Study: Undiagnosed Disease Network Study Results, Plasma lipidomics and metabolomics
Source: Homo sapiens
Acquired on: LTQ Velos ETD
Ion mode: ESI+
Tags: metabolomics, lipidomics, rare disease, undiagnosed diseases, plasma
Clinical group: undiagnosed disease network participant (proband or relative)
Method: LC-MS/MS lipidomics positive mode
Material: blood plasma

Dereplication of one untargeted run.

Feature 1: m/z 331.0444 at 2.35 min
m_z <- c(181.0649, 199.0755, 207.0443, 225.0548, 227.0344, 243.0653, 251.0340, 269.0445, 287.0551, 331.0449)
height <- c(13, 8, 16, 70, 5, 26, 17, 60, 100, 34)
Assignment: Precursor ion composition C16H11O8+; no structure assigned.
Peak assignments: 181.0649 = C13H9O+; 199.0755 = C13H11O2+; 225.0548 = C14H9O3+; 227.0344 = C13H7O4+; 243.0653 = C14H11O4+ loss of C2O4; 269.0445 = C15H9O5+ loss of CH2O3; 287.0551 = C15H11O6+ loss of CO2; 331.0449 = C16H11O8+ precursor

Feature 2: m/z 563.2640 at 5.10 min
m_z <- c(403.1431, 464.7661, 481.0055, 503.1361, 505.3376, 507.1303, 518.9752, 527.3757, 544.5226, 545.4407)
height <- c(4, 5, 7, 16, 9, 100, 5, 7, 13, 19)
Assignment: Not annotated.

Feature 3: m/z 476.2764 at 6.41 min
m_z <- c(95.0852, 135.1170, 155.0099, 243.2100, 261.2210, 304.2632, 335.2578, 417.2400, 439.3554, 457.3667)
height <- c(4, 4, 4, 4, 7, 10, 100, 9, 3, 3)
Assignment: lysophosphatidylethanolamine; LPE 18:3; C23H42NO7P; [M+H]+.
Peak assignments: 261.2210 = C18H29O+; 304.2632 = C20H34NO+; 335.2578 = C21H35O3+; 417.2400 = C21H38O6P+ loss of C2H5NO

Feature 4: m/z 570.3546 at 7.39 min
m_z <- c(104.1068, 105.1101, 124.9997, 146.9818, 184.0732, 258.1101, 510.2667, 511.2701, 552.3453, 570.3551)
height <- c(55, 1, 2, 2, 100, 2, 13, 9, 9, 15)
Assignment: Lipid LPC 22:5 (C30H52NO7P, [M+H]+); chains and positions are not fixed.
Peak assignments: 104.1068 = C5H14NO+; 184.0732 = C5H15NO4P+; 552.3453 = C30H51NO6P+ loss of H2O; 570.3551 = C30H53NO7P+ precursor

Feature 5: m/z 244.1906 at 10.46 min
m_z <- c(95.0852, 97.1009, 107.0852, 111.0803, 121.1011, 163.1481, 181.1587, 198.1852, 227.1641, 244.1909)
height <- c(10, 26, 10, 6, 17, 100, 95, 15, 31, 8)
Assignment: Ion formula C13H26NO3+; adduct and structure open.
Peak assignments: 95.0852 = C7H11+; 97.1009 = C7H13+; 107.0852 = C8H11+; 111.0803 = C7H11O+; 121.1011 = C9H13+; 163.1481 = C12H19+ loss of CH7NO3; 181.1587 = C12H21O+ loss of CH5NO2; 198.1852 = C12H24NO+ loss of CH2O2; 227.1641 = C13H23O3+ loss of NH3; 244.1909 = C13H26NO3+ precursor

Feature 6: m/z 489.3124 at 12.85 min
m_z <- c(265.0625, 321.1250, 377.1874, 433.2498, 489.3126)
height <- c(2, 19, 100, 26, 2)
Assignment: Likely formula C29H45O4P ([M+H]+, ion C29H46O4P+).
Structure candidates for C29H45O4P [M+H]+, most likely first: bis(2,4-ditert-butylphenyl) methyl phosphate, COP(=O)(Oc1ccc(C(C)(C)C)cc1C(C)(C)C)Oc1ccc(C(C)(C)C)cc1C(C)(C)C 0.37; none of these 0.63
Peak assignments: 321.1250 = C17H22O4P+; 377.1874 = C21H30O4P+; 433.2498 = C25H38O4P+ loss of C4H8; 489.3126 = C29H46O4P+ precursor

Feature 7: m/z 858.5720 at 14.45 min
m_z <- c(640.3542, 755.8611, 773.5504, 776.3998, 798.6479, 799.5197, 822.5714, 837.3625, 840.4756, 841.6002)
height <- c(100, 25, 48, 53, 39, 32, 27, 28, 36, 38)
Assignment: Not annotated.

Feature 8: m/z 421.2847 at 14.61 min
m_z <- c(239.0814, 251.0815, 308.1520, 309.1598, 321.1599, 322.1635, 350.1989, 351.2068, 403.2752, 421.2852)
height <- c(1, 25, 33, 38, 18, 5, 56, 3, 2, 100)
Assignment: Likely formula C27H36N2O2 ([M+H]+, ion C27H37N2O2+). Likely class: Anthracenes.
Structure candidates for C27H36N2O2 [M+H]+, most likely first: CCCCCCCCNc1ccc(NCCCCC)c2c1C(=O)c1ccccc1C2=O (in silico) 0.14; 1-(2-ethylhexylamino)-4-(pentylamino)anthracene-9,10-dione, CCCCCNc1ccc(NCC(CC)CCCC)c2c1C(=O)c1ccccc1C2=O 0.06; CCCCC(CC)CNc1ccc(NCCC(C)C)c2c1C(=O)c1ccccc1C2=O 0.04; none of these 0.76
Peak assignments: 251.0815 = C15H11N2O2+; 308.1520 = C19H20N2O2+•; 309.1598 = C19H21N2O2+; 321.1599 = C20H21N2O2+; 350.1989 = C22H26N2O2+•; 351.2068 = C22H27N2O2+ loss of C5H10; 403.2752 = C27H35N2O+ loss of H2O; 421.2852 = C27H37N2O2+ precursor

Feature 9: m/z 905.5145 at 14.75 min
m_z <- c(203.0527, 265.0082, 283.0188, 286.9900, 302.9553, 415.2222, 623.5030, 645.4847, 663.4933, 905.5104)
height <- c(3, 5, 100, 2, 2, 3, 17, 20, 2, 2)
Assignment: Lipid PI 38:6 (C47H79O13P, [M+Na]+); chains and positions are not fixed.
Peak assignments: 265.0082 = C6H11NaO8P+; 283.0188 = C6H13NaO9P+; 905.5104 = C47H79NaO13P+ precursor

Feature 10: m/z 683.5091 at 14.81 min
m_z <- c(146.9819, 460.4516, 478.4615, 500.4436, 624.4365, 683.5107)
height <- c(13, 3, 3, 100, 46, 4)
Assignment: Likely formula C36H73N2O6P ([M+Na]+, ion C36H73N2NaO6P+). Likely class: Sphingolipids.
Peak assignments: 146.9819 = C2H5NaO4P+; 624.4365 = C33H64NNaO6P+ loss of C3H9N; 683.5107 = C36H73N2NaO6P+ precursor

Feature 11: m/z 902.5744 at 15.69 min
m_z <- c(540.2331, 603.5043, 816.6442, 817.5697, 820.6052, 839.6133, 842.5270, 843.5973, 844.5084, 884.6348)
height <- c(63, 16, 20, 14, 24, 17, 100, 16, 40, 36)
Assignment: Lipid PI 38:5 (C47H81O13P, [M+NH4]+); chains and positions are not fixed. Another ion of the same compound would help confirm this.
Peak assignments: 540.2331 = C23H41O12P+•; 842.5270 = C45H79O12P+•; 844.5084 = C44H77O13P+•

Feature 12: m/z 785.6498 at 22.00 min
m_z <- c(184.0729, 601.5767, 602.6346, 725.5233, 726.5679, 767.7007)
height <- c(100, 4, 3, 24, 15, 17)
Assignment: [M+H]+ of SM 40:2;O2, C45H89N2O6P (rule-based lipid annotation).
Peak assignments: 184.0729 = C5H15NO4P+

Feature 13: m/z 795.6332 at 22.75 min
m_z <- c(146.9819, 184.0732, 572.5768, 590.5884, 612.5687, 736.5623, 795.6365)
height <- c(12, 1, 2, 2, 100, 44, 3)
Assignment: Likely formula C44H89N2O6P ([M+Na]+, ion C44H89N2NaO6P+). Likely class: Sphingolipids.
Peak assignments: 146.9819 = C2H5NaO4P+; 736.5623 = C41H80NNaO6P+ loss of C3H9N; 795.6365 = C44H89N2NaO6P+ precursor

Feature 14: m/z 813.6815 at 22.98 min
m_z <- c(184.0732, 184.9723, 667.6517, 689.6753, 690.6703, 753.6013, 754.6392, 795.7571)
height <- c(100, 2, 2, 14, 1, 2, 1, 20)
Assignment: [M+H]+ of SM 42:2;O2, C47H93N2O6P (rule-based lipid annotation).
Peak assignments: 184.0732 = C5H15NO4P+

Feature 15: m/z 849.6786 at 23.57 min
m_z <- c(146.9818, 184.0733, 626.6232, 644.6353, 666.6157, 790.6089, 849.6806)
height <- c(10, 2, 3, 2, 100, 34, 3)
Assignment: Lipid SM 43:2;O2 (C48H95N2O6P, [M+Na]+); chains and positions are not fixed.
Peak assignments: 146.9818 = C2H5NaO4P+; 790.6089 = C45H86NNaO6P+ loss of C3H9N; 849.6806 = C48H95N2NaO6P+ precursor

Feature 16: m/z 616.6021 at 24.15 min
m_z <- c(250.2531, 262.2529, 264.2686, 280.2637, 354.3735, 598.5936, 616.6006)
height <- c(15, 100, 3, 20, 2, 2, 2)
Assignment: Ion formula C41H78NO2+; adduct and structure open. Likely class: Fatty Acyls.
Peak assignments: 250.2531 = C17H32N+; 262.2529 = C18H32N+; 280.2637 = C18H34NO+; 616.6006 = C41H78NO2+ precursor

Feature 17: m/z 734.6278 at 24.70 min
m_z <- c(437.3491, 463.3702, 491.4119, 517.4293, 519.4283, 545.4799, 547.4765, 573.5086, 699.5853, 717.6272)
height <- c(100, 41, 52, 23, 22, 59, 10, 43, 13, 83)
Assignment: Ion formula C45H84NO6+; adduct and structure open. Likely class: Glycerolipids.
Peak assignments: 437.3491 = C26H47NO4+•; 519.4283 = C32H57NO4+•; 545.4799 = C35H63NO3+•; 573.5086 = C34H69O6+; 717.6272 = C45H83NO5+•

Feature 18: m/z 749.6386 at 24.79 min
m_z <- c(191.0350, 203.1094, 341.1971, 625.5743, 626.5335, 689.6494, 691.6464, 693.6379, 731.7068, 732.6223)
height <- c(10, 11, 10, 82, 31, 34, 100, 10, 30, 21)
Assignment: Ion formula C45H85N2O6+; adduct and structure open. Another ion of the same compound would help confirm this.
Peak assignments: 341.1971 = C18H29O6+; 625.5743 = C39H77O5+; 626.5335 = C37H72NO6+; 693.6379 = C44H85O5+ loss of CN2O

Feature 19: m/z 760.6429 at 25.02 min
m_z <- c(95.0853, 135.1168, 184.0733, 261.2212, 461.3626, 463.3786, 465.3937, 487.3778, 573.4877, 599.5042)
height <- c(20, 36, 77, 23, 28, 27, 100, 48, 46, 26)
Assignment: Lipid: TG 44:4 (C47H82O6, [M+NH4]+).
Peak assignments: 95.0853 = C7H11+; 135.1168 = C10H15+; 261.2212 = C18H29O+; 461.3626 = C29H49O4+; 463.3786 = C29H51O4+; 465.3937 = C29H53O4+; 487.3778 = C31H51O4+; 573.4877 = C37H65O4+; 599.5042 = C39H67O4+

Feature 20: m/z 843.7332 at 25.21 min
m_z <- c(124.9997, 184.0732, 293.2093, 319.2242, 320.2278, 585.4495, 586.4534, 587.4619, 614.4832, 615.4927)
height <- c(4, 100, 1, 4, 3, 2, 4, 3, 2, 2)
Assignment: Fragments are those of a sphingomyelin. Mass fits SM 44:1;O2, C49H99N2O6P, as [M+H]+.
Peak assignments: 124.9997 = C2H6O4P+; 184.0732 = C5H15NO4P+
